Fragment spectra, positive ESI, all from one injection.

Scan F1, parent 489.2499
INTENSE (over 25%): m/z 245.1287 [C14H17N2O2+]
MODERATE (5 to 25%): m/z 70.0662 [C4H8N+] 120.0814 [C8H10N+] 217.1345 [C13H17N2O+] 246.1320
FAINT (up to 5%): m/z 255.1013 397.0916
Assignment: The ion is C28H33N4O4+. Class: Carboxylic acids and derivatives. Observed at 224 s.

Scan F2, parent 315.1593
INTENSE (over 25%): m/z 241.1586 [C17H21O+ (loss of C2H2O3)] 269.1537 [C18H21O2+ (loss of CH2O2)]
MODERATE (5 to 25%): m/z 101.0604 [C5H9O2+] 115.0759 [C6H11O2+] 121.0653 [C8H9O+ (loss of C11H14O3)] 181.0862 [C10H13O3+ (loss of C9H10O)] 242.1620 251.1432 [C18H19O+ (loss of CH2O2 + H2O)] 270.1570 287.1643 [C18H23O3+ (loss of CO)]
Assignment: The ion is C19H23O4+. Observed at 329 s.

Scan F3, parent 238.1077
INTENSE (over 25%): m/z 120.0813 150.0916 [C9H12NO+ (loss of C3H4O3)] 179.0707 [C10H11O3+ (loss of C2H5NO)] 192.1024 [C11H14NO2+ (loss of CH2O2)]
MODERATE (5 to 25%): m/z 137.0602 [C8H9O2+ (loss of C4H7NO2)] 138.0551 151.0951 166.0500 181.1228 196.0972 [C10H14NO3+ (loss of C2H2O)]
Assignment: C12H15NO4, [M+H]+: N-Acetyl-O-methyltyrosine or an isomer (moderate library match). COc1ccc(CC(NC(C)=O)C(=O)O)cc1. (Organic acids and derivatives / Carboxylic acids and derivatives). Observed at 260 s.

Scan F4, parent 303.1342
INTENSE (over 25%): m/z 68.0505 [C4H6N+] 120.0812 [C8H10N+ (loss of C8H9NO4)] 165.0912 [C10H13O2+ (loss of C6H6N2O2)] 187.1234 [C12H15N2+ (loss of C4H4O4)] 215.1181 [C13H15N2O+ (loss of C3H4O3)]
MODERATE (5 to 25%): m/z 83.0500 [C5H7O+] 216.1214 243.1129 [C14H15N2O2+ (loss of C2H4O2)] 259.0601 260.0635
Assignment: C16H19N2O4+; most likely C16H18N2O4 as [M+H]+. No structure assigned. Class: Carboxylic acids and derivatives. Observed at 289 s.

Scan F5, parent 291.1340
INTENSE (over 25%): m/z 98.0609 [C5H8NO+ (loss of C10H11NO3)] 126.0555 [C6H8NO2+ (loss of C9H11NO2)]
MODERATE (5 to 25%): m/z 70.0662 [C4H8N+] 73.0658 [C4H9O+] 99.0641 101.0605 [C5H9O2+ (loss of C10H10N2O2)] 245.1287 [C14H17N2O2+ (loss of CH2O2)]
FAINT (up to 5%): m/z 101.0240 [C4H5O3+ (loss of C11H14N2O)] 127.0591 250.0892
Assignment: C15H19N2O4+; most likely C15H18N2O4 as [M+H]+. No structure assigned. Class: Carboxylic acids and derivatives. Observed at 257 s.
Candidates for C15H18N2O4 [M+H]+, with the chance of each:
O=CN1CCCC1C(=O)NC(Cc1ccccc1)C(=O)O (in silico) (0.13)
O=C(CN1CCCC1=O)NC(Cc1ccccc1)C(=O)O (0.05)
not listed (0.82)

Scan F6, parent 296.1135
INTENSE (over 25%): m/z 84.0452 [C4H6NO+] 85.0293 [C4H5O2+] 86.0973 [C5H12N+] 109.0653 [C7H9O+ (loss of C7H9NO5)] 117.0550 [C5H9O3+ (loss of C9H9NO3)] 139.0758 [C8H11O2+ (loss of C6H7NO4)] 143.0706 [C7H11O3+ (loss of C7H7NO3)] 195.0656 [C10H11O4+ (loss of C4H7NO2)] 213.0761 [C10H13O5+ (loss of C4H5NO)] 235.0965 [C13H15O4+ (loss of CH3NO2)]
Assignment: C14H18NO6+; most likely C14H17NO6 as [M+H]+. No structure assigned. Observed at 214 s.

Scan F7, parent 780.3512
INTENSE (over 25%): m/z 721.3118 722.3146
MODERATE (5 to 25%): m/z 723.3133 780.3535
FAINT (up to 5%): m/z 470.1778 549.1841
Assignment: Unknown. Observed at 264 s.

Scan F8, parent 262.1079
INTENSE (over 25%): m/z 101.0605 [C5H9O2+ (loss of C9H7NO2)] 120.0813 [C8H10N+ (loss of C6H6O4)] 163.0870
MODERATE (5 to 25%): m/z 73.0658 [C4H9O+ (loss of C10H7NO3)] 86.0608 [C4H8NO+ (loss of C10H8O3)] 121.0653 [C8H9O+ (loss of C6H7NO3)] 135.0809 [C9H11O+ (loss of C5H5NO3)] 166.0865 [C9H12NO2+ (loss of C5H4O2)] 202.0867 [C12H12NO2+ (loss of C2H4O2)] 220.0970 [C12H14NO3+ (loss of C2H2O)]
Assignment: The ion is best explained as C14H16NO4+. Observed at 321 s.

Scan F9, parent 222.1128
INTENSE (over 25%): m/z 109.0289 [C6H5O2+ (loss of C6H11NO)] 139.0757 [C8H11O2+ (loss of C4H5NO)] 180.1021 [C10H14NO2+ (loss of C2H2O)] 181.0863 [C10H13O3+ (loss of C2H3N)] 222.1126 [C12H16NO3+ precursor]
MODERATE (5 to 25%): m/z 121.0288 [C7H5O2+ (loss of C5H11NO)] 135.0808 [C9H11O+ (loss of C3H5NO2)] 163.0755 [C10H11O2+ (loss of C2H5NO)] 181.1050 205.1590
Assignment: The ion is C12H16NO3+. Observed at 274 s.

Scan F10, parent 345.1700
INTENSE (over 25%): m/z 165.0912 [C10H13O2+ (loss of C10H12O3)] 257.1535 [C17H21O2+ (loss of C3H4O3)] 299.1644 [C19H23O3+ (loss of CH2O2)]
MODERATE (5 to 25%): m/z 86.0973 101.0605 [C5H9O2+] 109.0289 [C6H5O2+] 166.0947 217.0498 [C12H9O4+ (loss of C8H16O)] 218.0529 300.1676
Assignment: C20H25O5+; most likely C20H24O5 as [M+H]+. No structure assigned. Observed at 284 s.

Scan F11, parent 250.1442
INTENSE (over 25%): m/z 69.0709 [C5H9+ (loss of C9H11NO3)] 136.0761 [C8H10NO+ (loss of C6H10O2)] 165.0548 [C9H9O3+ (loss of C5H11N)]
MODERATE (5 to 25%): m/z 101.0605 [C5H9O2+ (loss of C9H11NO)] 107.0498 [C7H7O+ (loss of C7H13NO2)] 119.0495 [C8H7O+ (loss of C6H13NO2)] 121.0289 [C7H5O2+ (loss of C7H15NO)] 123.0446 [C7H7O2+ (loss of C7H13NO)] 147.0443 [C9H7O2+ (loss of C5H13NO)] 166.0583
Assignment: The ion is C14H20NO3+. Class: Carboxylic acids and derivatives. Observed at 283 s.

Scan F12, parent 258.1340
INTENSE (over 25%): m/z 181.0863 [C10H13O3+ (loss of C2H7NO2)]
MODERATE (5 to 25%): m/z 72.0818 86.0972 87.0449 [C4H7O2+ (loss of C8H13NO3)] 135.0809 [C9H11O+ (loss of C3H9NO4)] 139.0757 [C8H11O2+ (loss of C4H9NO3)] 163.0755 [C10H11O2+ (loss of C2H9NO3)] 182.0897 223.0965 [C12H15O4+ (loss of H2O + NH3)]
FAINT (up to 5%): m/z 118.0867
Assignment: C12H20NO5+; most likely C12H16O5 as [M+NH4]+. No structure assigned. Observed at 256 s.

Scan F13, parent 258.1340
INTENSE (over 25%): m/z 181.0863 [C10H13O3+ (loss of C2H7NO2)]
MODERATE (5 to 25%): m/z 73.0658 [C4H9O+ (loss of C8H11NO4)] 87.0449 [C4H7O2+ (loss of C8H13NO3)] 101.0605 [C5H9O2+ (loss of C7H11NO3)] 115.0395 [C5H7O3+ (loss of C7H13NO2)] 135.0810 [C9H11O+ (loss of C3H9NO4)] 139.0758 [C8H11O2+ (loss of C4H9NO3)] 163.0755 [C10H11O2+ (loss of C2H9NO3)] 182.0898 223.0967 [C12H15O4+ (loss of H2O + NH3)]
Assignment: C12H20NO5+; most likely C12H16O5 as [M+NH4]+. No structure assigned. Observed at 296 s.

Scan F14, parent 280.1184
INTENSE (over 25%): m/z 121.0653 [C8H9O+ (loss of C6H9NO4)]
MODERATE (5 to 25%): m/z 111.0809 [C7H11O+ (loss of C7H7NO4)] 115.0758 [C6H11O2+ (loss of C8H7NO3)] 135.0809 [C9H11O+ (loss of C5H7NO4)] 177.0912 [C11H13O2+ (loss of C3H5NO3)] 179.0706 [C10H11O3+ (loss of C4H7NO2)] 220.0970 [C12H14NO3+ (loss of C2H4O2)] 221.0809 [C12H13O4+ (loss of C2H5NO)] 232.0967 [C13H14NO3+ (loss of CH4O2)] 262.1074 [C14H16NO4+ (loss of H2O)]
Assignment: Ion C14H18NO5+; neutral C14H17NO5, RDBE 7; structure open. Observed at 298 s.

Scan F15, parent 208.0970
INTENSE (over 25%): m/z 120.0814 [C8H10N+ phenylalanine immonium] 166.0864 [C9H12NO2+ (loss of C2H2O)]
MODERATE (5 to 25%): m/z 121.0846 162.0914 [C10H12NO+ (loss of CH2O2)]
FAINT (up to 5%): m/z 167.0898
Assignment: Neutral formula C11H13NO3 ([M+H]+); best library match N-acetylphenylalanine, SMILES CC(=O)NC(Cc1ccccc1)C(=O)O. Observed at 252 s.

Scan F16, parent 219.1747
INTENSE (over 25%): m/z 205.1591 [C14H21O+ (loss of CH2)] 219.1745 [C15H23O+ precursor]
MODERATE (5 to 25%): m/z 72.0818 73.0658 [C4H9O+ (loss of C11H14)] 95.0863 [C7H11+ (loss of C8H12O)] 101.0604 113.0966 [C7H13O+ (loss of C8H10)] 121.0289 135.1171 [C10H15+ (loss of C5H8O)] 175.0629
Assignment: The ion is C15H23O+. Observed at 293 s.
Candidates, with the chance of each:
beta-Sinensal, C=CC(=C)CCC=C(C)CCC=C(C)C=O as [M+H]+ (0.24)
Capsidiol, C=C(C)C1CC=C2C(O)CC(O)C(C)C2(C)C1 as [M+H-H2O]+ (0.06)
beta-Vetivone, CC1=CC(=O)CC(C)C12CCC(=C(C)C)C2 as [M+H]+ (0.06)
not listed (0.64)

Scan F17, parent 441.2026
INTENSE (over 25%): m/z 177.0550 [C10H9O3+ feruloyl acylium]
MODERATE (5 to 25%): m/z 70.0662 [C4H8N+] 86.0973 [C5H12N+] 145.0286 [C9H5O2+] 178.0584 265.1548 [C14H21N2O3+ from *NCCCCNC(=O)C=Cc1ccc(O)c(OC)c1] 378.1676
FAINT (up to 5%): m/z 101.0604 [C5H9O2+] 121.0651 [C8H9O+] 422.1582
Assignment: Best structure, with high confidence: Diferuloyl putrescine, COc1cc(C=CC(=O)NCCCCNC(=O)C=Cc2ccc(O)c(OC)c2)ccc1O (C24H28N2O6, [M+H]+). Class: Cinnamic acids and derivatives. Observed at 322 s.
Candidates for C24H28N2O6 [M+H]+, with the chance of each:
Diferuloyl putrescine, COc1cc(C=CC(=O)NCCCCNC(=O)C=Cc2ccc(O)c(OC)c2)ccc1O (0.92)
not listed (0.08)

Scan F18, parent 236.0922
INTENSE (over 25%): m/z 162.0551 [C9H8NO2+ (loss of C3H6O2)]
MODERATE (5 to 25%): m/z 163.0586 190.0502 [C10H8NO3+ (loss of C2H6O)]
Assignment: C12H14NO4+; most likely C12H13NO4 as [M+H]+. No structure assigned. Observed at 306 s.
Candidates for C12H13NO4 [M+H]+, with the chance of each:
CCOC(=O)CC1C(=O)Nc2ccc(O)cc21 (in silico) (0.11)
not listed (0.89)

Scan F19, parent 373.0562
INTENSE (over 25%): m/z 285.0396 [C15H9O6+ (loss of C3H4O3)] 313.0345 [C16H9O7+ (loss of C2H4O2)] 331.0450 [C16H11O8+ (loss of C2H2O)]
MODERATE (5 to 25%): m/z 245.0448 [C13H9O5+ (loss of C5H4O4)] 247.0239 [C12H7O6+ (loss of C6H6O3)] 261.0392 [C13H9O6+ (loss of C5H4O3)] 287.0553 [C15H11O6+ (loss of C3H2O3)] 303.0500 [C15H11O7+ (loss of C3H2O2)] 314.0380 332.0485
Assignment: Tentative composition C18H13O9+. Observed at 291 s.

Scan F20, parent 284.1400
INTENSE (over 25%): m/z 130.0657 [C9H8N+ indolylmethyl (quinolinium)]
MODERATE (5 to 25%): m/z 131.0690 132.0812 [C9H10N+ from *Cc1c[nH]c2ccccc12] 170.0602 [C11H8NO+ (loss of C5H10N2O)] 181.0862 284.1396 [C16H18N3O2+ precursor]
FAINT (up to 5%): m/z 70.0662 121.0653 139.0757 245.1285
Assignment: Putatively cyclo(L-Trp-L-Pro) (C16H17N3O2, [M+H]+): O=C1NC(Cc2c[nH]c3ccccc23)C(=O)N2CCCC12. Observed at 269 s.

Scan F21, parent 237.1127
INTENSE (over 25%): m/z 73.0658 [C4H9O+ (loss of C9H8O3)] 107.0498 [C7H7O+ (loss of C6H10O3)] 119.0496 [C8H7O+ (loss of C5H10O3)] 131.0708 [C6H11O3+ (loss of C7H6O)] 137.0601 [C8H9O2+ (loss of C5H8O2)]
MODERATE (5 to 25%): m/z 91.0551 [C7H7+ (loss of C6H10O4)] 101.0605 [C5H9O2+ (loss of C8H8O2)] 158.0602 165.0549 [C9H9O3+ (loss of C4H8O)] 237.1120 [C13H17O4+ precursor]
Assignment: C13H17O4+; most likely C13H16O4 as [M+H]+. No structure assigned. Observed at 222 s.

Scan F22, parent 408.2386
INTENSE (over 25%): m/z 165.0912 [C10H13O2+] 181.0864 [C10H13O3+]
MODERATE (5 to 25%): m/z 101.0605 [C5H9O2+] 121.0652 [C8H9O+] 139.0758 [C8H11O2+] 164.0834 [C10H12O2+•] 166.0956 183.1021 [C10H15O3+] 186.2221 [C12H28N+] 301.1442
Assignment: C22H34NO6+; most likely C22H30O6 as [M+NH4]+. No structure assigned. Observed at 318 s.

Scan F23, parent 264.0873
INTENSE (over 25%): m/z 91.0551 [C7H7+ (loss of C6H7NO5)] 101.0605 [C5H9O2+ (loss of C8H5NO3)] 120.0813 [C8H10N+ (loss of C5H4O5)] 121.0653 [C8H9O+ (loss of C5H5NO4)] 131.0860 [C10H11+ (loss of C3H3NO5)] 204.1024 218.0815 [C12H12NO3+ (loss of CH2O2)] 246.0942
MODERATE (5 to 25%): m/z 73.0659 [C4H9O+ (loss of C9H5NO4)] 144.0448 [C9H6NO+ (loss of C4H8O4)]
Assignment: C13H14NO5+; most likely C13H13NO5 as [M+H]+. No structure assigned. Observed at 281 s.
Candidates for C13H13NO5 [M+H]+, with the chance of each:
O=C(O)C=CC(=O)NC(Cc1ccccc1)C(=O)O (0.16)
not listed (0.84)

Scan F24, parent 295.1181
INTENSE (over 25%): m/z 105.0706 [C8H9+ (loss of C7H10O6)]
MODERATE (5 to 25%): m/z 106.0739 135.0808 [C9H11O+ (loss of C6H8O5)] 203.0708 [C12H11O3+ (loss of C3H8O3)] 255.1204 261.1334 277.1073 [C15H17O5+ (loss of H2O)]
FAINT (up to 5%): m/z 57.0346 [C3H5O+] 155.0681 191.0555 [C7H11O6+ (loss of C8H8)]
Assignment: Tentative composition C15H19O6+. Another ion of the same compound would help confirm this. Observed at 302 s.

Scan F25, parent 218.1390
INTENSE (over 25%): m/z 144.0658 [C6H10NO3+ (loss of C4H10O)]
MODERATE (5 to 25%): m/z 73.0658 [C4H9O+ (loss of C6H11NO3)] 84.0816 [C5H10N+ (loss of C5H10O4)] 98.0608 [C5H8NO+ (loss of C5H12O3)] 100.0764 [C5H10NO+ (loss of C5H10O3)] 102.0556 [C4H8NO2+ (loss of C6H12O2)] 144.1022 [C7H14NO2+ (loss of C3H6O2)] 145.0693 205.1590
FAINT (up to 5%): m/z 102.0920 [C5H12NO+ (loss of C5H8O3)]
Assignment: The ion is C10H20NO4+. Class: Carboxylic acids and derivatives. Observed at 273 s.

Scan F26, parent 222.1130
INTENSE (over 25%): m/z 120.0813 [C8H10N+ (loss of C4H6O3)] 166.0864 [C9H12NO2+ (loss of C3H4O)] 181.0862 [C10H13O3+ (loss of C2H3N)]
MODERATE (5 to 25%): m/z 121.0846 135.0808 [C9H11O+ (loss of C3H5NO2)] 139.0757 [C8H11O2+ (loss of C4H5NO)] 163.0754 [C10H11O2+ (loss of C2H5NO)] 167.0900 176.1072 [C11H14NO+ (loss of CH2O2)] 195.1496
Assignment: The ion is C12H16NO3+. Observed at 308 s.

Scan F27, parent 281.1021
INTENSE (over 25%): m/z 101.0240 [C4H5O3+ (loss of C10H12O3)] 109.0289 [C6H5O2+ (loss of C8H12O4)] 135.0809 [C9H11O+ (loss of C5H6O5)] 139.0757 [C8H11O2+ (loss of C6H6O4)] 163.0755 [C10H11O2+ (loss of C4H6O4)] 181.0862 [C10H13O3+ (loss of C4H4O3)] 221.0817 [C12H13O4+ (loss of C2H4O2)]
MODERATE (5 to 25%): m/z 113.0601 [C6H9O2+ (loss of C8H8O4)] 173.0811 [C8H13O4+ (loss of C6H4O2)] 281.0986
Assignment: The ion is C14H17O6+. Observed at 246 s.

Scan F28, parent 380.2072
INTENSE (over 25%): m/z 165.0912 [C10H13O2+] 299.1646 [C19H23O3+ (loss of CH7NO3)]
MODERATE (5 to 25%): m/z 101.0606 [C5H9O2+] 115.0759 [C6H11O2+] 139.0758 [C8H11O2+] 181.0863 [C10H13O3+ (loss of C10H17NO3)] 260.0950 300.1676 317.1619 [C18H23NO4+•] 336.1595 [C18H24O6+•]
Assignment: The ion is C20H30NO6+. Observed at 326 s.

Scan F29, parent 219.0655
INTENSE (over 25%): m/z 163.0391 [C9H7O3+ (loss of C3H4O)] 163.0754 [C10H11O2+ (loss of C2O2)] 177.0186 [C9H5O4+ (loss of C3H6)] 191.0343 [C10H7O4+ (loss of C2H4)] 205.1591 219.0654 [C12H11O4+ precursor]
MODERATE (5 to 25%): m/z 101.0605 121.0288 [C7H5O2+ (loss of C5H6O2)] 165.0309 191.0705 [C11H11O3+ (loss of CO)]
Assignment: The ion is C12H11O4+. Observed at 325 s.

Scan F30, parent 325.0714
INTENSE (over 25%): m/z 281.0810 [C17H13O4+ (loss of CO2)] 325.0710 [C18H13O6+ precursor]
MODERATE (5 to 25%): m/z 67.0189 [C4H3O+] 105.0706 259.0602 [C14H11O5+ (loss of C4H2O)] 282.0844 299.1645 307.0601 [C18H11O5+ (loss of H2O)]
FAINT (up to 5%): m/z 121.0652
Assignment: Precursor ion composition C18H13O6+; no structure assigned. Observed at 325 s.

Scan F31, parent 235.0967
INTENSE (over 25%): m/z 191.0706 [C11H11O3+ (loss of C2H4O)] 235.0968 [C13H15O4+ precursor]
FAINT (up to 5%): m/z 57.0710 [C4H9+ (loss of C9H6O4)] 73.0658 [C4H9O+ (loss of C9H6O3)] 91.0551 [C7H7+ (loss of C6H8O4)] 101.0605 [C5H9O2+ (loss of C8H6O2)] 107.0497 [C7H7O+ (loss of C6H8O3)] 181.1214 192.0744 217.0854 [C13H13O3+ (loss of H2O)]
Assignment: The ion is C13H15O4+. Observed at 275 s.

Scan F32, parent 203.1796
INTENSE (over 25%): m/z 95.0863 [C7H11+ (loss of C8H12)] 109.1017 [C8H13+ (loss of C7H10)] 119.0859 [C9H11+ (loss of C6H12)] 121.1016 [C9H13+ (loss of C6H10)] 135.1172 [C10H15+ (loss of C5H8)] 147.1170 [C11H15+ (loss of C4H8)] 149.1326 [C11H17+ (loss of C4H6)] 161.1325 [C12H17+ (loss of C3H6)] 203.1797 [C15H23+ precursor]
MODERATE (5 to 25%): m/z 107.0861 [C8H11+ (loss of C7H12)]
Assignment: Precursor ion composition C15H23+; no structure assigned. Observed at 284 s.

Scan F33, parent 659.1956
INTENSE (over 25%): m/z 369.0583 [C17H14NaO8+]
MODERATE (5 to 25%): m/z 311.1113 [C13H20NaO7+] 313.1260 [C13H22NaO7+] 313.1630 [C14H26NaO6+] 370.0616
Assignment: C30H36NaO15+; most likely C30H36O15 as [M+Na]+. No structure assigned. Class: Flavonoids. Observed at 297 s.

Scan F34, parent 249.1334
INTENSE (over 25%): m/z 89.0242 [C3H5O3+ (loss of C8H16O3)] 97.1019 [C7H13+ (loss of C4H8O6)] 121.0289 [C7H5O2+ (loss of C4H16O4)]
MODERATE (5 to 25%): m/z 55.0553 [C4H7+ (loss of C7H14O6)] 73.0658 [C4H9O+ (loss of C7H12O5)] 101.0604 [C5H9O2+ (loss of C6H12O4)] 115.0757 [C6H11O2+ (loss of C5H10O4)] 131.0707 [C6H11O3+ (loss of C5H10O3)] 151.0390 [C8H7O3+ (loss of C3H14O3)] 179.0340
Assignment: C11H21O6+; most likely C11H20O6 as [M+H]+. No structure assigned. Observed at 228 s.

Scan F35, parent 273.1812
INTENSE (over 25%): m/z 72.0818 [C4H10N+] 73.0658 [C4H9O+] 86.0972 [C5H12N+ (loss of C8H13NO4)] 100.0764 [C5H10NO+ (loss of C8H15NO3)] 101.0604 [C5H9O2+ (loss of C8H16N2O2)] 118.0867 [C5H12NO2+ (loss of C8H13NO2)] 128.1075 [C7H14NO+ (loss of C6H11NO3)] 129.0551 [C6H9O3+ (loss of C7H16N2O)] 141.0913 [C8H13O2+ (loss of C5H12N2O2)]
MODERATE (5 to 25%): m/z 111.0446 [C6H7O2+ (loss of C7H18N2O2)]
Assignment: C13H25N2O4+; most likely C13H24N2O4 as [M+H]+. No structure assigned. Class: Carboxylic acids and derivatives. Observed at 311 s.

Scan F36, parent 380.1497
INTENSE (over 25%): m/z 73.0658 [C4H9O+] 101.0605 [C5H9O2+] 115.0757 [C6H11O2+] 121.0654 [C8H9O+] 139.0757 [C8H11O2+] 165.0914 [C10H13O2+] 181.0865 [C10H13O3+ (loss of C12H9NO2)] 299.1646 334.1439 [C21H20NO3+ (loss of CH2O2)] 380.1457
Assignment: The ion is best explained as C22H22NO5+. Observed at 330 s.

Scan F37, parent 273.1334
INTENSE (over 25%): m/z 73.0658 [C4H9O+] 101.0241 [C4H5O3+ (loss of C9H16O3)] 101.0604 [C5H9O2+ (loss of C8H12O4)]
MODERATE (5 to 25%): m/z 139.0757 [C8H11O2+ (loss of C5H10O4)] 155.0704 [C8H11O3+ (loss of C5H10O3)] 183.0656 [C9H11O4+ (loss of C4H10O2)] 201.0760 [C9H13O5+ (loss of C4H8O)] 213.0759 [C10H13O5+ (loss of C3H8O)] 273.1312 [C13H21O6+ precursor]
FAINT (up to 5%): m/z 181.0863 [C10H13O3+ (loss of C3H8O3)]
Assignment: C13H21O6+ fits the precursor and fragments; [M+H]+ of C13H20O6. Structure not assigned. Observed at 259 s.

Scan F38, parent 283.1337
INTENSE (over 25%): m/z 193.1017 [C15H13+ (loss of C3H6O3)] 195.1173 [C15H15+ (loss of C3H4O3)] 209.0965 [C15H13O+ (loss of C3H6O2)] 209.1321 [C16H17+ (loss of C2H2O3)] 221.1327 [C17H17+ (loss of CH2O3)] 237.1275 [C17H17O+ (loss of CH2O2)] 239.1431 [C17H19O+ (loss of CO2)] 265.1223 [C18H17O2+ (loss of H2O)] 283.1345 [C18H19O3+ precursor]
MODERATE (5 to 25%): m/z 219.1171 [C17H15+ (loss of CH2O2 + H2O)]
Assignment: The ion is C18H19O3+. Observed at 232 s.

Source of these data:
Species: Fusarium fujikuroi
Instrument: Q Exactive
Study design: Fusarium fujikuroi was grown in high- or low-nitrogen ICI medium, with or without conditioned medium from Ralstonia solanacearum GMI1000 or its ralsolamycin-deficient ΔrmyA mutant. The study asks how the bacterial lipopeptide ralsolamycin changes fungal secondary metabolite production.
Material: culture extract
Treatment: unconditioned medium control
Medium: low-nitrogen ICI medium (6 mM NH4NO3)
Dataset: Fusarium
